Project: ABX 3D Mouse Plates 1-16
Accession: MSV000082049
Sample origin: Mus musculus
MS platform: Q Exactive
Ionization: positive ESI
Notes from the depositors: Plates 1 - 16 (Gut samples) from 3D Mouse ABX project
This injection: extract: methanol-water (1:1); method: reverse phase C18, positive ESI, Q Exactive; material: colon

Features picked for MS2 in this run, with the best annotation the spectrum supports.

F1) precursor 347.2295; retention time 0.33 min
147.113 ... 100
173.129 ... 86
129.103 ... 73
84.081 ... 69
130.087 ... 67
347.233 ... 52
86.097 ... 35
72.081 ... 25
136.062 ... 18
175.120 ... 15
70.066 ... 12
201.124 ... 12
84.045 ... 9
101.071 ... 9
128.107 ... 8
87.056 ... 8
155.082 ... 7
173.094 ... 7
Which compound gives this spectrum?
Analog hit: isoleucyl-lysine | CCC(C)C(N)C(=O)NC(CCCCN)C(=O)O | [M+H]+ | delta +87.0320 | +C3H5NO2. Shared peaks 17, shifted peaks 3. Likely C15H30N4O5, observed as [M+H]+. Treat the relationship as a lead only.
Annotated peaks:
- 347.233 precursor
- 175.120 C6H15N4O2+
- 173.129 C8H17N2O2+
- 147.113 C6H15N2O2+
- 130.087 C6H12NO2+
- 129.103 C6H13N2O+
- 101.071 C4H9N2O+
- 86.097 C5H12N+
- 84.081 C5H10N+
- 84.045 C4H6NO+
- 72.081 C4H10N+
- 70.066 C4H8N+

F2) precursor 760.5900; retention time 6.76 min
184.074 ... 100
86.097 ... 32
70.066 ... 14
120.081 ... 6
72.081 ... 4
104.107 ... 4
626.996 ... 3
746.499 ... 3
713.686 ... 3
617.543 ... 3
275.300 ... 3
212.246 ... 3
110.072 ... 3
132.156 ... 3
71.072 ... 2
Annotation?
C42H83NO8P+; most likely C42H82NO8P as [M+H]+. No structure assigned. Likely class: Glycerophospholipids. (p = 0.94).
Annotated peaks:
- 184.074 C5H15NO4P+
- 120.081 C8H10N+
- 86.097 C5H12N+
- 72.081 C4H10N+
- 70.066 C4H8N+

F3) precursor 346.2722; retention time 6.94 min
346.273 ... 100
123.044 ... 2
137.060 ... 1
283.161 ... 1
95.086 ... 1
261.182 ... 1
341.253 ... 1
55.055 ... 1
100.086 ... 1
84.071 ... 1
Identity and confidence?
[M+Na]+ of NAE 18:2, C20H37NO2. This ion alone may not settle the call. (p = 0.92).
Annotated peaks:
- 346.273 precursor
- 137.060 C8H9O2+
- 123.044 C7H7O2+
- 95.086 C7H11+
- 55.055 C4H7+

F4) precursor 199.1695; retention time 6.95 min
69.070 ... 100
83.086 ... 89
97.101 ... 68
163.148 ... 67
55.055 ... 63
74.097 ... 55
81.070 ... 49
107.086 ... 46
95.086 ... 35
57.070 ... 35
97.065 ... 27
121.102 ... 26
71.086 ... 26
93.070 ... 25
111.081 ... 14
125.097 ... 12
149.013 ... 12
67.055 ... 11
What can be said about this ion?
Ion formula C12H23O2+; adduct and structure open. (p = 1.00).
Structure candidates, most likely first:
- 0.30 5-Dodecanolide, CCCCCCCC1CCCC(=O)O1 as [M+H]+
- 0.03 3-hydroxylauric acid, CCCCCCCCCC(O)CC(=O)O as [M+H-H2O]+
- 0.67 none of these
Annotated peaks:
- 163.148 C12H19+
- 125.097 C8H13O+
- 121.102 C9H13+
- 111.081 C7H11O+
- 107.086 C8H11+
- 97.101 C7H13+
- 97.065 C6H9O+
- 95.086 C7H11+
- 93.070 C7H9+
- 83.086 C6H11+
- 81.070 C6H9+
- 71.086 C5H11+
- 69.070 C5H9+
- 67.055 C5H7+
- 57.070 C4H9+
- 55.055 C4H7+

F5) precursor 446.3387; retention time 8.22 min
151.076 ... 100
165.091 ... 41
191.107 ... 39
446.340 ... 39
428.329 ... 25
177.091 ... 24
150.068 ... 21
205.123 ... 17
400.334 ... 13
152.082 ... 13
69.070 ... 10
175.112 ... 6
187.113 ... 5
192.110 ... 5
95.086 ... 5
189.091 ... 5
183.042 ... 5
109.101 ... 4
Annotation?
Level 4: C26H43N3O3 | [M+H]+.
Annotated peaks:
- 446.340 precursor
- 428.329 C26H42N3O2+
- 400.334 C25H42N3O+
- 205.123 C13H17O2+
- 191.107 C12H15O2+
- 189.091 C12H13O2+
- 187.113 C13H15O+
- 177.091 C11H13O2+
- 175.112 C12H15O+
- 165.091 C10H13O2+
- 151.076 C9H11O2+
- 150.068 C9H10O2+•
- 109.101 C8H13+
- 95.086 C7H11+
- 69.070 C5H9+

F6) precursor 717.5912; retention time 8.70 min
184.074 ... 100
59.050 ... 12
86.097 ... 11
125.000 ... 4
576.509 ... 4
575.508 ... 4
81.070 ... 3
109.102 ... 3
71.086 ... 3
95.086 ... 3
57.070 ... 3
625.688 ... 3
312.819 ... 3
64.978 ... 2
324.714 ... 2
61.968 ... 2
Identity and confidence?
Fragments are those of a sphingomyelin. Mass fits SM 35:1;O2, C40H81N2O6P, as [M+H]+.
Annotated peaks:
- 184.074 C5H15NO4P+
- 86.097 C5H12N+
- 59.050 C3H7O+
